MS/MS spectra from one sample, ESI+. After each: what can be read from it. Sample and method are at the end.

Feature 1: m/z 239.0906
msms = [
    (239.0895, 260, "C12H15O5+ (precursor)"),
    (221.0811, 42, "C12H13O4+ (loss of H2O)"),
    (209.0807, 218, "C11H13O4+ (loss of CH2O)"),
    (203.0709, 41, "C12H11O3+ (loss of 2 H2O)"),
    (193.0861, 40),
    (181.0485, 40),
    (179.0698, 53, "C10H11O3+ (loss of C2H4O2)"),
    (179.0335, 58, "C9H7O4+ (loss of C3H8O)"),
    (177.0544, 71, "C10H9O3+ (loss of C2H6O2)"),
    (163.0750, 770, "C10H11O2+ (loss of C2H4O3)"),
    (161.0596, 164, "C10H9O2+ (loss of C2H6O3)"),
    (147.0439, 63, "C9H7O2+ (loss of C3H8O3)"),
    (138.0817, 32),
    (133.0648, 65, "C9H9O+ (loss of C3H6O4)"),
    (119.0853, 46, "C9H11+ (loss of C3H4O5)"),
    (105.0333, 1000, "C7H5O+ (loss of C5H10O4)"),
    (97.1239, 29),
    (95.0856, 34),
    (91.0540, 34),
    (85.0280, 82, "C4H5O2+ (loss of C8H10O3)"),
    (76.9743, 38),
    (73.0285, 33),
    (59.0492, 262, "C3H7O+ (loss of C9H8O4)")
]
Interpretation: Ion formula probably C12H15O5+. (p = 0.67). Retention 8.5 min.

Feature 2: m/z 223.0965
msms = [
    (208.0360, 15),
    (183.0649, 62, "C9H11O4+ (loss of C3H4)"),
    (182.9616, 12),
    (177.0545, 87, "C10H9O3+ (loss of C2H6O)"),
    (163.0384, 14),
    (155.0700, 105, "C8H11O3+ (loss of C4H4O)"),
    (150.0265, 46),
    (149.9134, 12),
    (149.0231, 1000, "C8H5O3+ (loss of C4H10O)"),
    (148.1405, 13),
    (141.9585, 80),
    (140.0467, 29),
    (137.9639, 28),
    (123.0438, 102, "C7H7O2+ (loss of C5H8O2)"),
    (113.9635, 58),
    (97.9686, 34),
    (95.0490, 98, "C6H7O+ (loss of C6H8O3)"),
    (77.0385, 20),
    (73.0646, 17)
]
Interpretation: Likely formula C12H14O4 ([M+H]+, ion C12H15O4+). (p = 0.99). Retention 8.4 min.
Candidates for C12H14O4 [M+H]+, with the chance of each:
- Diethyl phthalate, CCOC(=O)c1ccccc1C(=O)OCC (0.36)
- other (0.64)

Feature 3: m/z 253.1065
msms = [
    (250.1752, 15),
    (244.2462, 15),
    (235.0603, 17),
    (217.0861, 21),
    (207.0657, 32),
    (202.0285, 16),
    (189.0908, 35),
    (183.8058, 30),
    (180.0735, 29),
    (179.0698, 1000, "C10H11O3+ (loss of C3H6O2)"),
    (178.0582, 19),
    (177.0542, 194, "C10H9O3+ (loss of C3H8O2)"),
    (177.0413, 27),
    (175.0757, 17),
    (170.1193, 20),
    (170.0966, 18),
    (167.9708, 20),
    (165.8663, 19),
    (165.0926, 14),
    (164.0466, 32),
    (163.8213, 17),
    (163.0623, 19),
    (162.0632, 26),
    (161.7948, 16),
    (161.0594, 510, "C10H9O2+ (loss of C3H8O3)"),
    (159.0912, 23),
    (157.1486, 14),
    (151.0751, 20),
    (147.0438, 551, "C9H7O2+ (loss of C4H10O3)"),
    (145.0285, 23),
    (133.0645, 102, "C9H9O+ (loss of C4H8O4)"),
    (119.0488, 65, "C8H7O+ (loss of C5H10O4)"),
    (105.0699, 31),
    (101.0595, 17),
    (57.0335, 25),
    (55.0180, 21)
]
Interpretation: Composition C13H17O5+; not identified further. (p = 1.00). Retention 8.2 min.
Candidates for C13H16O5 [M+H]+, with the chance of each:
- COc1cc(C=CC=O)ccc1OC(CO)CO (0.28)
- other (0.72)

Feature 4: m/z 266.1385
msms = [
    (249.1134, 19),
    (247.0593, 88),
    (223.0621, 19),
    (216.1842, 15),
    (203.0697, 68, "C12H11O3+ (loss of C2H9NO)"),
    (191.0708, 21),
    (191.0321, 19),
    (189.0534, 16),
    (181.0491, 20),
    (178.0574, 29),
    (177.0901, 62, "C11H13O2+ (loss of C3H7NO2)"),
    (177.0544, 1000, "C10H9O3+ (loss of C4H11NO)"),
    (161.0962, 16),
    (161.0595, 17),
    (151.0389, 118, "C8H7O3+ (loss of C6H13NO)"),
    (145.0280, 185, "C9H5O2+ (loss of C5H15NO2)"),
    (137.0595, 23),
    (136.8880, 15),
    (123.0795, 15),
    (98.9839, 63),
    (97.0281, 25),
    (72.0806, 26)
]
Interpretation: Composition C14H20NO4+; not identified further. Likely class: Cinnamic acids and derivatives. (p = 1.00). Retention 8.5 min.

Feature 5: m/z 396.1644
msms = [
    (319.0881, 21),
    (313.0914, 24),
    (311.0913, 31),
    (304.0849, 57),
    (285.1136, 32),
    (271.0950, 100, "C16H15O4+ (loss of C3H11NO4)"),
    (238.0551, 22),
    (229.0501, 22),
    (223.0273, 27),
    (219.1010, 32),
    (192.0777, 147, "C11H12O3+•"),
    (191.0708, 104, "C11H11O3+"),
    (183.0648, 21),
    (181.0498, 34),
    (180.0780, 28),
    (179.0707, 36),
    (177.0541, 189, "C10H9O3+"),
    (167.0701, 180, "C9H11O3+"),
    (163.0750, 30),
    (162.0673, 21),
    (161.0595, 36),
    (154.0580, 32),
    (153.0544, 1000, "C8H9O3+"),
    (151.0390, 22),
    (150.0672, 32),
    (149.0598, 283, "C9H9O2+"),
    (137.0595, 211, "C8H9O2+"),
    (136.9206, 18),
    (131.0486, 33),
    (125.0596, 339, "C7H9O2+"),
    (121.0645, 59, "C8H9O+"),
    (111.0436, 25),
    (97.0648, 17),
    (95.0491, 19),
    (93.0334, 62, "C6H5O+"),
    (65.0385, 20)
]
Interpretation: Likely formula C19H22O8 ([M+NH4]+, ion C19H26NO8+). (p = 0.98). Retention 8.5 min.
Candidates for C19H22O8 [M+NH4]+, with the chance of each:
- COc1cc(C(=O)C(CO)Oc2c(OC)cccc2OC)cc(OC)c1O (0.10)
- COc1cc(C=O)ccc1OC(CO)C(O)c1cc(OC)c(O)c(OC)c1 (in silico) (0.09)
- other (0.81)

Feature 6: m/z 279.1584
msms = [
    (183.0880, 11),
    (176.0753, 12),
    (173.8317, 15),
    (162.2109, 19),
    (161.2027, 22),
    (160.2108, 30),
    (150.8054, 342),
    (150.0263, 39),
    (149.9135, 29),
    (149.0230, 1000, "C8H5O3+ (loss of C8H18O)"),
    (148.1399, 26),
    (143.8713, 17),
    (143.8581, 53),
    (143.0311, 11),
    (138.9694, 42),
    (138.9568, 18),
    (138.1723, 12),
    (135.8431, 22),
    (135.8323, 26),
    (132.8205, 23),
    (129.8975, 16),
    (129.8878, 23),
    (127.0703, 16),
    (122.9948, 19),
    (57.0701, 71, "C4H9+")
]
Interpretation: Likely formula C16H22O4 ([M+H]+, ion C16H23O4+). Likely class: Benzene and substituted derivatives. (p = 0.92). Retention 8.3 min.
Candidates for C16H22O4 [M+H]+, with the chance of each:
- Dibutyl phthalate, CCCCOC(=O)c1ccccc1C(=O)OCCCC (0.30)
- Diisobutyl phthalate, CC(C)COC(=O)c1ccccc1C(=O)OCC(C)C (0.09)
- MEHP, CCCCC(CC)COC(=O)c1ccccc1C(=O)O (0.04)
- Octyl hydrogen phthalate, CCCCCCCCOC(=O)c1ccccc1C(=O)O (0.03)
- other (0.54)

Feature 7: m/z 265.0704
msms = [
    (265.0691, 22, "C13H13O6+ (precursor)"),
    (248.0632, 97),
    (247.0597, 1000, "C13H11O5+ (loss of H2O)"),
    (219.0642, 132, "C12H11O4+ (loss of CH2O2)"),
    (205.0850, 17),
    (191.8166, 17),
    (191.0695, 31),
    (181.0491, 268, "C9H9O4+ (loss of C4H4O2)"),
    (177.0904, 140, "C11H13O2+ (loss of C2O4)"),
    (163.0387, 83, "C9H7O3+ (loss of C4H6O3)"),
    (151.0387, 77, "C8H7O3+ (loss of C5H6O3)"),
    (135.1395, 17),
    (97.0283, 308, "C5H5O2+ (loss of C8H8O4)"),
    (79.0541, 24)
]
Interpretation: Composition C13H13O6+; not identified further. (p = 0.99). Retention 8.3 min.

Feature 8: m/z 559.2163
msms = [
    (420.9461, 75),
    (301.1075, 140, "C17H17O5+"),
    (295.8185, 88),
    (197.0806, 458, "C10H13O4+"),
    (181.0867, 65, "C10H13O3+"),
    (181.0488, 99, "C9H9O4+"),
    (177.0532, 72),
    (167.0696, 563, "C9H11O3+"),
    (165.0543, 341, "C9H9O3+"),
    (164.8687, 69),
    (153.0547, 65, "C8H9O3+"),
    (151.0390, 114, "C8H7O3+"),
    (149.0598, 377, "C9H9O2+"),
    (137.0596, 1000, "C8H9O2+"),
    (135.0436, 307, "C8H7O2+"),
    (121.0648, 96, "C8H9O+"),
    (107.0488, 105, "C7H7O+"),
    (79.0542, 78, "C6H7+"),
    (74.0299, 67),
    (70.0651, 66),
    (60.9540, 56)
]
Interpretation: Composition C29H35O11+; not identified further. (p = 0.98). Retention 8.5 min.

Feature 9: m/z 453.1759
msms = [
    (227.0908, 351, "C11H15O5+"),
    (225.0767, 61, "C11H13O5+"),
    (210.0854, 17),
    (209.0804, 420, "C11H13O4+"),
    (207.0656, 16),
    (192.0784, 56),
    (191.0703, 67, "C11H11O3+"),
    (182.0939, 17),
    (182.0533, 18),
    (181.0848, 98, "C10H13O3+"),
    (181.0493, 553, "C9H9O4+"),
    (180.0767, 12),
    (179.0703, 106, "C10H11O3+"),
    (177.0543, 175, "C10H9O3+"),
    (167.0706, 93, "C9H11O3+"),
    (165.0535, 12),
    (156.0736, 25),
    (155.0700, 1000, "C8H11O3+"),
    (155.0199, 13),
    (153.0908, 48, "C9H13O2+"),
    (153.0541, 90, "C8H9O3+"),
    (151.0387, 30),
    (149.0597, 195, "C9H9O2+"),
    (140.0465, 419, "C7H8O3+•"),
    (137.0594, 49, "C8H9O2+"),
    (131.0487, 19),
    (125.0599, 25),
    (123.0438, 138, "C7H7O2+"),
    (121.0646, 72, "C8H9O+"),
    (106.0415, 20),
    (95.0491, 47, "C6H7O+"),
    (93.0694, 12),
    (93.0334, 61, "C6H5O+"),
    (91.0543, 12),
    (73.0282, 79, "C3H5O2+"),
    (55.0179, 18)
]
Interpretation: Composition C22H29O10+; not identified further. Likely class: Organooxygen compounds. (p = 1.00). Retention 8.3 min.

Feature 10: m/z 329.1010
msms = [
    (329.1022, 146, "C18H17O6+ (precursor)"),
    (311.0907, 107, "C18H15O5+ (loss of H2O)"),
    (298.0796, 124),
    (297.0753, 1000, "C17H13O5+ (loss of CH4O)"),
    (286.2200, 57),
    (283.0962, 31),
    (253.0850, 49, "C16H13O3+ (loss of C2H4O3)"),
    (226.7970, 29),
    (221.0599, 45, "C15H9O2+ (loss of C3H8O4)"),
    (205.0497, 57, "C11H9O4+ (loss of C7H8O2)"),
    (181.0493, 115, "C9H9O4+ (loss of C9H8O2)"),
    (177.0546, 64, "C10H9O3+ (loss of C8H8O3)"),
    (165.0548, 64, "C9H9O3+ (loss of C9H8O3)"),
    (163.0715, 30),
    (163.0391, 105, "C9H7O3+ (loss of C9H10O3)"),
    (162.0674, 865, "C10H10O2+•"),
    (161.0593, 193, "C10H9O2+ (loss of C8H8O4)"),
    (158.8723, 26),
    (151.0749, 27),
    (151.0386, 56, "C8H7O3+ (loss of C10H10O3)"),
    (149.0233, 215, "C8H5O3+ (loss of C10H12O3)"),
    (147.0438, 32),
    (137.0596, 409, "C8H9O2+ (loss of C10H8O4)"),
    (133.0647, 111, "C9H9O+ (loss of C9H8O5)"),
    (131.0481, 46, "C9H7O+ (loss of C9H10O5)"),
    (130.0409, 51),
    (117.0726, 134),
    (107.0512, 29),
    (105.0698, 41, "C8H9+"),
    (98.9841, 820),
    (95.0488, 39),
    (93.0364, 40),
    (91.0541, 417, "C7H7+"),
    (89.0415, 40),
    (76.0290, 32),
    (75.0260, 812)
]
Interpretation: Composition C18H17O6+; not identified further. (p = 0.94). Retention 8.4 min.

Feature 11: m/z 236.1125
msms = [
    (232.1606, 48),
    (219.1950, 51),
    (218.1103, 108),
    (217.1953, 113),
    (207.0322, 53),
    (195.1044, 45),
    (191.0708, 46),
    (189.0208, 224),
    (177.0909, 80),
    (175.1487, 68),
    (174.0843, 62),
    (163.0755, 52),
    (163.0052, 77),
    (159.0651, 1000, "C7H11O4+ (loss of C2H7NO2)"),
    (159.0436, 62),
    (154.9668, 104),
    (154.0628, 61),
    (147.1165, 45),
    (147.0437, 63, "C9H7O2+ (loss of H11NO4)"),
    (145.1224, 83, "C8H17O2+ (loss of CHNO4)"),
    (131.0491, 71),
    (126.9719, 54),
    (113.0596, 45, "C6H9O2+ (loss of C3H9NO4)"),
    (109.1010, 65, "C8H13+ (loss of CH5NO6)"),
    (107.0702, 54, "C4H11O3+ (loss of C5H7NO3)"),
    (102.0635, 60),
    (102.0085, 60),
    (101.0596, 872, "C5H9O2+ (loss of C4H9NO4)"),
    (95.0855, 84, "C7H11+ (loss of C2H7NO6)"),
    (91.0540, 54, "C7H7+ (loss of C2H11NO6)"),
    (89.0596, 742, "C4H9O2+ (loss of C5H9NO4)"),
    (83.0852, 93, "C6H11+ (loss of C3H7NO6)"),
    (71.0490, 84, "C4H7O+ (loss of C5H11NO5)"),
    (59.0493, 82, "C3H7O+ (loss of C6H11NO5)"),
    (57.0700, 200, "C4H9+ (loss of C5H9NO6)"),
    (55.0546, 66, "C4H7+ (loss of C5H11NO6)")
]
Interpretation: Likely formula C9H14O6 ([M+NH4]+, ion C9H18NO6+). (p = 0.96). Retention 8.4 min.
Candidates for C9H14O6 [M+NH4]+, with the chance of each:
- triacetin, CC(=O)OCC(COC(C)=O)OC(C)=O (0.11)
- 1,1-diacetyloxypropan-2-yl acetate, CC(=O)OC(C)C(OC(C)=O)OC(C)=O (0.07)
- other (0.82)

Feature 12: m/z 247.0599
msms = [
    (247.0597, 1000, "C13H11O5+ (precursor)"),
    (219.0648, 643, "C12H11O4+ (loss of CO)"),
    (191.0694, 136, "C11H11O3+ (loss of C2O2)"),
    (190.0104, 76),
    (179.0345, 82, "C9H7O4+ (loss of C4H4O)"),
    (163.0386, 639, "C9H7O3+ (loss of C4H4O2)"),
    (151.0378, 73, "C8H7O3+ (loss of C5H4O2)"),
    (114.0912, 355),
    (95.0850, 63),
    (80.9576, 58),
    (78.9107, 52)
]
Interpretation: Composition C13H11O5+; not identified further. (p = 0.99). Retention 8.2 min.

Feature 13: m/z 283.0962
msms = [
    (283.0962, 563, "C17H15O4+ (precursor)"),
    (255.1008, 354, "C16H15O3+ (loss of CO)"),
    (254.0949, 84),
    (247.8639, 54),
    (240.0776, 88),
    (237.0916, 92, "C16H13O2+ (loss of CH2O2)"),
    (224.0783, 104),
    (223.0756, 705, "C15H11O2+ (loss of C2H4O2)"),
    (219.0645, 229, "C12H11O4+ (loss of C5H4)"),
    (203.0699, 74, "C12H11O3+ (loss of C5H4O)"),
    (201.0536, 125, "C12H9O3+ (loss of C5H6O)"),
    (195.0804, 445, "C14H11O+ (loss of C3H4O3)"),
    (193.0486, 126, "C10H9O4+ (loss of C7H6)"),
    (181.0492, 80, "C9H9O4+ (loss of C8H6)"),
    (178.9232, 53),
    (177.0548, 89, "C10H9O3+ (loss of C7H6O)"),
    (167.0855, 56, "C13H11+ (loss of C4H4O4)"),
    (161.0959, 73),
    (161.0595, 66, "C10H9O2+ (loss of C7H6O2)"),
    (151.0387, 760, "C8H7O3+ (loss of C9H8O)"),
    (131.0491, 365, "C9H7O+ (loss of C8H8O3)"),
    (123.0443, 59, "C7H7O2+ (loss of C10H8O2)"),
    (97.0282, 1000, "C5H5O2+ (loss of C12H10O2)"),
    (95.0486, 55, "C6H7O+ (loss of C11H8O3)")
]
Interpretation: Composition C17H15O4+; not identified further. (p = 0.98). Retention 8.5 min.

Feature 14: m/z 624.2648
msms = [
    (614.8866, 34),
    (613.6295, 33),
    (599.1237, 30),
    (544.0171, 31),
    (534.8744, 30),
    (520.1874, 35),
    (331.1183, 83, "C18H19O6+"),
    (325.3510, 39),
    (319.1183, 94, "C17H19O6+"),
    (240.8334, 33),
    (214.2386, 32),
    (211.2206, 48),
    (199.8100, 39),
    (199.7898, 354),
    (198.0841, 38),
    (197.0806, 1000, "C10H13O4+"),
    (191.8172, 217),
    (181.8954, 33),
    (174.9640, 39),
    (167.1290, 119),
    (167.0706, 45, "C9H11O3+"),
    (165.0544, 327, "C9H9O3+"),
    (163.0180, 134),
    (161.0125, 47),
    (150.8237, 29),
    (137.0594, 398, "C8H9O2+"),
    (133.9959, 93),
    (133.0284, 34),
    (131.0334, 34),
    (109.0647, 43, "C7H9O+")
]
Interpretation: Likely formula C30H38O13 ([M+NH4]+, ion C30H42NO13+). (p = 0.92). Retention 8.5 min.

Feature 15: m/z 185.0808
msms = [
    (185.0809, 370, "C9H13O4+ (precursor)"),
    (170.0573, 221, "C8H10O4+•"),
    (169.0493, 22),
    (167.0993, 144),
    (154.0625, 248, "C8H10O3+•"),
    (153.0546, 1000, "C8H9O3+ (loss of CH4O)"),
    (152.0467, 33),
    (152.0341, 65),
    (149.1326, 26),
    (149.0963, 29),
    (143.9591, 41),
    (143.0634, 76),
    (139.9878, 23),
    (139.0389, 23),
    (133.1012, 22),
    (129.9796, 13),
    (125.9864, 65),
    (125.0597, 283, "C7H9O2+ (loss of C2H4O2)"),
    (123.1167, 25),
    (121.1011, 27),
    (117.9798, 109),
    (116.9718, 21),
    (115.9641, 47),
    (114.9562, 63),
    (113.9636, 48),
    (110.0361, 23),
    (107.0856, 60, "C8H11+ (loss of CH2O4)"),
    (99.9692, 188),
    (98.9612, 81),
    (97.0646, 12),
    (95.0854, 23),
    (93.0699, 40, "C7H9+ (loss of C2H4O4)"),
    (84.9597, 342),
    (81.0697, 22),
    (75.0260, 39),
    (69.0448, 48)
]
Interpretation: Likely formula C9H12O4 ([M+H]+, ion C9H13O4+). (p = 0.99). Retention 8.3 min.

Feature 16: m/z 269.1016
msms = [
    (233.0793, 11),
    (215.0695, 14),
    (207.0651, 56, "C11H11O4+ (loss of C2H6O2)"),
    (195.1008, 88, "C11H15O3+ (loss of C2H2O3)"),
    (195.0650, 124, "C10H11O4+ (loss of C3H6O2)"),
    (193.0496, 57, "C10H9O4+ (loss of C3H8O2)"),
    (192.0419, 15),
    (187.0760, 12),
    (181.0487, 16),
    (180.0412, 240, "C9H8O4+•"),
    (178.0579, 71),
    (177.0905, 71, "C11H13O2+ (loss of C2H4O4)"),
    (177.0544, 1000, "C10H9O3+ (loss of C3H8O3)"),
    (173.0599, 13),
    (163.0751, 21),
    (163.0386, 65, "C9H7O3+ (loss of C4H10O3)"),
    (161.0598, 16),
    (153.0544, 50, "C8H9O3+ (loss of C5H8O3)"),
    (151.0388, 17),
    (149.0593, 16),
    (147.0443, 17),
    (145.0282, 336, "C9H5O2+ (loss of C4H12O4)"),
    (137.0604, 12),
    (135.1017, 14),
    (125.0590, 12),
    (123.0441, 19),
    (117.0333, 21),
    (103.0542, 17),
    (91.0539, 20),
    (89.0599, 14),
    (86.0599, 54),
    (75.0440, 42, "C3H7O2+ (loss of C10H10O4)"),
    (68.9971, 22),
    (57.0337, 109, "C3H5O+")
]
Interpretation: Likely formula C13H16O6 ([M+H]+, ion C13H17O6+). Likely class: Cinnamic acids and derivatives. (p = 0.96). Retention 8.2 min.
Candidates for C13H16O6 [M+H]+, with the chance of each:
- COc1cc(C=CC(=O)O)ccc1OCC(O)CO (0.14)
- other (0.86)

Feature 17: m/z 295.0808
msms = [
    (277.0712, 28),
    (249.0753, 273, "C13H13O5+ (loss of CH2O2)"),
    (241.0864, 136),
    (231.1017, 22),
    (223.0756, 94),
    (221.0814, 90, "C12H13O4+ (loss of C2H2O3)"),
    (218.8913, 21),
    (213.0908, 304),
    (212.0629, 32),
    (211.0598, 1000, "C10H11O5+ (loss of C4H4O2)"),
    (203.1074, 20),
    (195.0804, 100),
    (193.0867, 32),
    (193.0498, 85, "C10H9O4+ (loss of C4H6O3)"),
    (185.0960, 64),
    (181.0491, 21),
    (175.0386, 199, "C10H7O3+ (loss of C4H8O4)"),
    (167.0856, 80),
    (165.0545, 31),
    (163.0385, 35),
    (161.0596, 78, "C10H9O2+ (loss of C4H6O5)"),
    (158.0530, 105),
    (157.0495, 834, "C7H9O4+ (loss of C7H6O3)"),
    (151.0387, 27),
    (149.0235, 70, "C8H5O3+ (loss of C6H10O4)"),
    (139.0024, 21),
    (137.0598, 112, "C8H9O2+ (loss of C6H6O5)"),
    (133.0493, 25),
    (133.0288, 31),
    (129.0180, 185, "C5H5O4+ (loss of C9H10O3)"),
    (115.0389, 185, "C5H7O3+ (loss of C9H8O4)"),
    (107.0490, 81, "C7H7O+ (loss of C7H8O6)"),
    (97.0645, 22),
    (97.0284, 68, "C5H5O2+ (loss of C9H10O5)"),
    (70.0651, 259),
    (69.0699, 31)
]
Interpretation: Formula only (level 4): ion C14H15O7+; adduct uncertain. Retention 8.2 min.

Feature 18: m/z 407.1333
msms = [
    (299.0891, 58, "C17H15O5+ (loss of C3H8O4)"),
    (235.0959, 65, "C13H15O4+ (loss of C7H8O5)"),
    (181.0492, 106, "C9H9O4+"),
    (179.0696, 92, "C10H11O3+"),
    (178.0626, 230, "C10H10O3+•"),
    (177.0544, 101, "C10H9O3+"),
    (167.0700, 250, "C9H11O3+"),
    (167.0336, 57, "C8H7O4+"),
    (163.0389, 88, "C9H7O3+"),
    (161.0599, 75, "C10H9O2+"),
    (153.0540, 67, "C8H9O3+"),
    (151.0386, 1000, "C8H7O3+"),
    (149.0593, 226, "C9H9O2+"),
    (147.0441, 96, "C9H7O2+"),
    (145.0643, 73, "C10H9O+"),
    (137.0595, 404, "C8H9O2+"),
    (131.0488, 64, "C9H7O+"),
    (125.0596, 77, "C7H9O2+")
]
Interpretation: Likely formula C20H22O9 ([M+H]+, ion C20H23O9+). (p = 0.96). Retention 8.5 min.
Candidates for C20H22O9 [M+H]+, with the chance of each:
- COC(=O)C(c1ccc(O)c(OC)c1)C(CO)Oc1ccc(C(=O)O)cc1OC (0.19)
- COc1cc(C(=O)C(CO)Oc2c(OC)cc(C(=O)CO)cc2OC)ccc1O (in silico) (0.11)
- other (0.70)

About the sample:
Listed for the study as a whole: Aspergillaceae sp., Meruliaceae sp.
Mass spectrometer: Q Exactive Plus
Study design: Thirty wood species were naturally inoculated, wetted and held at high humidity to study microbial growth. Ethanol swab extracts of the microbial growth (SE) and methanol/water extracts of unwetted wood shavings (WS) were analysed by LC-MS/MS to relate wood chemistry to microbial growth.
Extract: 50/50 methanol/water
Material: unwetted wood shavings
Data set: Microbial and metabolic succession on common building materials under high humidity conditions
Keywords: metabolomics, built environment, wood
